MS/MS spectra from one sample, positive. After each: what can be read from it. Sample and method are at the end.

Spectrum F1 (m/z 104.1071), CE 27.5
strong (>30%): 60.0815 [C3H10N+ protonated trimethylamine] 104.1072 [precursor]
medium (5-30%): 69.0342 87.0445
weak (<5%): 58.0658 [C3H8N+ dimethyliminium] 86.0605
ID: C5H14NO, seen as [M]+; assigned to Choline, C[N+](C)(C)CCO. Likely class: Organonitrogen compounds. Confidence 0.91.
Structure candidates for C5H14NO [M]+, most likely first: Choline, C[N+](C)(C)CCO (91%); not listed (9%)

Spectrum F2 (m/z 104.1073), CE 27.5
strong (>30%): 60.0816 [C3H10N+ protonated trimethylamine] 104.1073 [precursor]
medium (5-30%): 87.0446
weak (<5%): 58.0659 [C3H8N+ dimethyliminium] 69.0342 86.0606
ID: C5H14NO, seen as [M]+; assigned to Choline, C[N+](C)(C)CCO. Likely class: Organonitrogen compounds. Confidence 0.92.
Structure candidates for C5H14NO [M]+, most likely first: Choline, C[N+](C)(C)CCO (92%); not listed (8%)

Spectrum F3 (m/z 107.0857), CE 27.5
strong (>30%): 91.0547 [C7H7+ (loss of CH4)] 105.0702 107.0858 [precursor]
medium (5-30%): 65.0393 [C5H5+ (loss of C3H6)] 79.0548 [C6H7+ (loss of C2H4)]
ID: Ion formula C8H11+; adduct and structure open. Confidence 1.00.

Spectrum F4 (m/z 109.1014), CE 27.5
strong (>30%): 67.0549 [C5H7+ (loss of C3H6)] 109.1014 [precursor]
medium (5-30%): 55.0550 [C4H7+ (loss of C4H6)] 68.0502 69.0454 69.0706 [C5H9+ (loss of C3H4)] 81.0704 [C6H9+ (loss of C2H4)] 87.0044
weak (<5%): 79.0548 [C6H7+ (loss of C2H6)] 107.0859
ID: Ion formula C8H13+; adduct and structure open. Confidence 1.00.

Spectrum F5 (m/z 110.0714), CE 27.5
strong (>30%): 110.0714 [precursor]
medium (5-30%): 68.0502 [C4H6N+ (loss of CH2N2)] 69.0454 [C3H5N2+ (loss of C2H3N)] 70.0658 [C4H8N+ (loss of CN2)] 82.0658 83.0610 [C4H7N2+ (loss of HCN)]
weak (<5%): 55.0550 [C4H7+ (loss of CHN3)] 56.0503 [C3H6N+ (loss of C2H2N2)] 87.0044 93.0450 [C5H5N2+ (loss of NH3)] 94.0652
ID: Ion formula C5H8N3+; adduct and structure open. Confidence 1.00.

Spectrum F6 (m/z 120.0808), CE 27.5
strong (>30%): 103.0545 [C8H7+ (loss of NH3)] 120.0809 [precursor]
medium (5-30%): 93.0703 [C7H9+ (loss of HCN)]
weak (<5%): 91.0546 [C7H7+ benzyl/tropylium]
ID: Phenylethanolamine, C8H11NO, [M+H-H2O]+, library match (level 2). SMILES NCC(O)c1ccccc1. Class: Organic nitrogen compounds > Organonitrogen compounds.

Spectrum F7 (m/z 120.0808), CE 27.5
strong (>30%): 103.0546 [C8H7+ (loss of NH3)] 120.0809 [precursor]
medium (5-30%): 56.0503 [C3H6N+ (loss of C5H4)] 74.0607 91.0546 [C7H7+ (loss of CH3N)] 93.0704 [C7H9+ (loss of HCN)]
weak (<5%): 53.0392 [C4H5+ (loss of C4H5N)] 60.0452 92.0581 95.0496 102.0554 104.0580
ID: Ion formula C8H10N+; adduct and structure open. Confidence 1.00.

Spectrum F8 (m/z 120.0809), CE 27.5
strong (>30%): 103.0545 [C8H7+ (loss of NH3)] 120.0808 [precursor]
medium (5-30%): 91.0546 [C7H7+ benzyl/tropylium] 93.0703 [C7H9+ (loss of HCN)]
weak (<5%): 74.0608 95.0496 104.0580
ID: [M+H-H2O]+, C8H11NO, NCC(O)c1ccccc1, Phenylethanolamine [level 2]. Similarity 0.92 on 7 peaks.

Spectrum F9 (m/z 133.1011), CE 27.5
strong (>30%): 105.0702 [C8H9+ (loss of C2H4)] 133.1011 [precursor]
medium (5-30%): 91.0547 [C7H7+ (loss of C3H6)] 118.0780 [C9H10+•] 131.0856
weak (<5%): 55.0549 [C4H7+ (loss of C6H6)] 79.0548 [C6H7+ (loss of C4H6)] 93.0703 [C7H9+ (loss of C3H4)] 103.0545 [C8H7+ (loss of C2H6)] 115.0545 117.0701 [C9H9+ (loss of CH4)]
ID: Ion formula C10H13+; adduct and structure open. Likely class: Benzene and substituted derivatives. Confidence 1.00.

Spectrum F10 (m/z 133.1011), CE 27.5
strong (>30%): 105.0702 [C8H9+ (loss of C2H4)] 133.1011 [precursor]
medium (5-30%): 91.0547 [C7H7+ (loss of C3H6)] 118.0780 [C9H10+•]
weak (<5%): 55.0549 [C4H7+ (loss of C6H6)] 79.0548 [C6H7+ (loss of C4H6)] 93.0704 [C7H9+ (loss of C3H4)] 103.0545 [C8H7+ (loss of C2H6)] 115.0545 117.0700 [C9H9+ (loss of CH4)] 131.0854
ID: Ion formula C10H13+; adduct and structure open. Confidence 1.00.

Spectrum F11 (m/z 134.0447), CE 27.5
strong (>30%): 74.0243 [C2H4NO2+ (loss of C2H4O2)] 88.0399 [C3H6NO2+ (loss of CH2O2)]
medium (5-30%): 57.0342 [C3H5O+ (loss of CH3NO3)] 70.9485 71.0414 71.0497 75.0275 87.0553 88.0591 100.0250 116.0335 [C4H6NO3+ (loss of H2O)] 117.0377 119.0188 134.0448 [precursor]
ID: C4H7NO4, seen as [M+H]+; assigned to Aspartic acid, NC(CC(=O)O)C(=O)O. Likely class: Carboxylic acids and derivatives. Confidence 0.96.
Structure candidates for C4H7NO4 [M+H]+, most likely first: Aspartic acid, NC(CC(=O)O)C(=O)O (96%); not listed (4%)

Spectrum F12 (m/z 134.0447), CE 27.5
strong (>30%): 74.0243 [C2H4NO2+ (loss of C2H4O2)] 88.0399 [C3H6NO2+ (loss of CH2O2)]
medium (5-30%): 57.0342 [C3H5O+ (loss of CH3NO3)] 70.9485 71.0414 71.0497 75.0275 87.0553 88.0591 100.0250 116.0335 [C4H6NO3+ (loss of H2O)] 117.0377 119.0188 134.0448 [precursor]
ID: C4H7NO4, seen as [M+H]+; assigned to Aspartic acid, NC(CC(=O)O)C(=O)O. Confidence 0.96.
Structure candidates for C4H7NO4 [M+H]+, most likely first: Aspartic acid, NC(CC(=O)O)C(=O)O (96%); not listed (4%)

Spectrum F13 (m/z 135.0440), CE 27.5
strong (>30%): 89.0391 [C7H5+ (loss of CH2O2)] 107.0495 [C7H7O+ (loss of CO)] 117.0337 [C8H5O+ (loss of H2O)] 135.0441 [precursor]
medium (5-30%): 79.0549 [C6H7+ (loss of C2O2)] 91.0547 [C7H7+ (loss of CO2)] 93.0704 95.0496 107.0858
weak (<5%): 53.0394 [C4H5+ (loss of C4H2O2)] 105.0701
ID: Ion formula C8H7O2+; adduct and structure open. Confidence 1.00.

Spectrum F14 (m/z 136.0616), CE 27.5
strong (>30%): 136.0617 [precursor]
medium (5-30%): 119.0354 [C5H3N4+ (loss of NH3)]
weak (<5%): 70.0660 91.0548 94.0404 [C4H4N3+ (loss of CH2N2)]
ID: Ion formula C5H6N5+; adduct and structure open. Confidence 1.00.

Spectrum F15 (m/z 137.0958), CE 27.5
strong (>30%): 122.0726 [C8H10O+•] 137.0959 [precursor]
medium (5-30%): 67.0549 [C5H7+ (loss of C4H6O)] 81.0704 [C6H9+ (loss of C3H4O)] 91.0546 [C7H7+ (loss of C2H6O)] 95.0859 [C7H11+ (loss of C2H2O)] 107.0493 [C7H7O+ (loss of C2H6)] 109.1014 [C8H13+ (loss of CO)] 119.0856 [C9H11+ (loss of H2O)]
weak (<5%): 93.0703 [C7H9+ (loss of C2H4O)] 94.0419 121.0649 [C8H9O+ (loss of CH4)] 122.0366 135.0803
ID: Ion formula C9H13O+; adduct and structure open. Confidence 1.00.

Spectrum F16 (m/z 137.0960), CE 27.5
strong (>30%): 122.0727 [C8H10O+•] 137.0960 [precursor]
medium (5-30%): 67.0549 [C5H7+ (loss of C4H6O)] 81.0705 [C6H9+ (loss of C3H4O)] 91.0547 [C7H7+ (loss of C2H6O)] 95.0859 [C7H11+ (loss of C2H2O)] 107.0493 [C7H7O+ (loss of C2H6)] 109.1014 [C8H13+ (loss of CO)] 119.0856 [C9H11+ (loss of H2O)] 121.0648 [C8H9O+ (loss of CH4)] 122.0365
weak (<5%): 93.0703 [C7H9+ (loss of C2H4O)] 94.0418 95.0495 [C6H7O+ (loss of C3H6)] 109.0652 [C7H9O+ (loss of C2H4)] 135.0803
ID: Ion formula C9H13O+; adduct and structure open. Confidence 1.00.

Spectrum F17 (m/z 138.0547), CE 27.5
strong (>30%): 138.0547 [precursor]
medium (5-30%): 94.0655 [C6H8N+ (loss of CO2)] 110.0602 [C6H8NO+ (loss of CO)]
weak (<5%): 67.0549 [C5H7+ (loss of C2HNO2)] 92.0499 [C6H6N+ (loss of CH2O2)] 96.0448 [C5H6NO+ (loss of C2H2O)]
ID: Ion formula C7H8NO2+; adduct and structure open. Likely class: Pyridines and derivatives. Confidence 1.00.

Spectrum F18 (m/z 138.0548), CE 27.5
strong (>30%): 138.0548 [precursor]
medium (5-30%): 94.0656 [C6H8N+ (loss of CO2)] 110.0603 [C6H8NO+ (loss of CO)]
weak (<5%): 92.0499 [C6H6N+ (loss of CH2O2)] 96.0448 [C5H6NO+ (loss of C2H2O)]
ID: Ion formula C7H8NO2+; adduct and structure open. Likely class: Pyridines and derivatives. Confidence 1.00.

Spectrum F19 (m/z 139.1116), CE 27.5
strong (>30%): 79.0548 [C6H7+ (loss of C3H8O)] 83.0497 [C5H7O+ (loss of C4H8)] 93.0703 [C7H9+ (loss of C2H6O)] 95.0859 [C7H11+ (loss of C2H4O)] 111.0443 139.1116 [precursor]
medium (5-30%): 55.0551 [C4H7+ (loss of C5H8O)] 56.9656 65.0393 [C5H5+ (loss of C4H10O)] 67.0550 [C5H7+ (loss of C4H8O)] 69.0706 [C5H9+ (loss of C4H6O)] 91.0547 [C7H7+ (loss of C2H8O)] 95.0497 [C6H7O+ (loss of C3H8)] 98.9757 116.9722 116.9860 121.1011 [C9H13+ (loss of H2O)] 134.9964
ID: Ion formula C9H15O+; adduct and structure open. Confidence 1.00.
Structure candidates for C9H14O [M+H]+, most likely first: 2,4-Nonadienal, CCCCC=CC=CC=O (25%); not listed (75%)

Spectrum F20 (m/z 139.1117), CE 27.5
strong (>30%): 79.0548 [C6H7+ (loss of C3H8O)] 83.0497 [C5H7O+ (loss of C4H8)] 93.0703 [C7H9+ (loss of C2H6O)] 95.0860 [C7H11+ (loss of C2H4O)] 111.0443 116.9722 134.9963 139.1115 [precursor]
medium (5-30%): 55.0550 [C4H7+ (loss of C5H8O)] 56.9655 67.0550 [C5H7+ (loss of C4H8O)] 69.0342 [C4H5O+ (loss of C5H10)] 69.0706 [C5H9+ (loss of C4H6O)] 91.0547 [C7H7+ (loss of C2H8O)] 95.0496 [C6H7O+ (loss of C3H8)] 98.9757 116.9858 121.1012 [C9H13+ (loss of H2O)]
ID: Ion formula C9H15O+; adduct and structure open. Confidence 1.00.
Structure candidates for C9H14O [M+H]+, most likely first: 2,4-Nonadienal, CCCCC=CC=CC=O (25%); not listed (75%)

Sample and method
Study organism: Carica papaya
MS platform: Q Exactive
Title: Reference metabolome of Carica papaya, several tissues, redundant spectra removed
